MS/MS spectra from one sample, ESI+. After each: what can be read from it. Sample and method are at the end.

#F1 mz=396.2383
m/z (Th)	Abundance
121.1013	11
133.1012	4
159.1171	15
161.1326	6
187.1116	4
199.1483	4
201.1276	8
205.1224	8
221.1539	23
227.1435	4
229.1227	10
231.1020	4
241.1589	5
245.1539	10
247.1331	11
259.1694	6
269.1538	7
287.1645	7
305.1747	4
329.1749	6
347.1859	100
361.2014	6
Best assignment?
C21H34NO6+; most likely C21H30O6 as [M+NH4]+. No structure assigned. Retention time: 526 s.

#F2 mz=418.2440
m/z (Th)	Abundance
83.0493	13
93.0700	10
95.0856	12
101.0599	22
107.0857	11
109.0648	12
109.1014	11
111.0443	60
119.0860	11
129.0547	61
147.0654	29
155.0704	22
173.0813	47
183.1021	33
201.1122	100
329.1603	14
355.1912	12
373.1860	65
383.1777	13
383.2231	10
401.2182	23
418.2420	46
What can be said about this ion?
The ion is C20H36NO8+. Retention time: 529 s.

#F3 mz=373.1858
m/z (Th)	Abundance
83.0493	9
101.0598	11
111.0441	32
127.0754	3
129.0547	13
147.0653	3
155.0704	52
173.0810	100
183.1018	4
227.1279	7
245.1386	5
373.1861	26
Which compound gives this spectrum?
The ion is C18H29O8+. Retention time: 531 s.

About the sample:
Source given for the study: environmental samples
Acquired on: Q Exactive
Study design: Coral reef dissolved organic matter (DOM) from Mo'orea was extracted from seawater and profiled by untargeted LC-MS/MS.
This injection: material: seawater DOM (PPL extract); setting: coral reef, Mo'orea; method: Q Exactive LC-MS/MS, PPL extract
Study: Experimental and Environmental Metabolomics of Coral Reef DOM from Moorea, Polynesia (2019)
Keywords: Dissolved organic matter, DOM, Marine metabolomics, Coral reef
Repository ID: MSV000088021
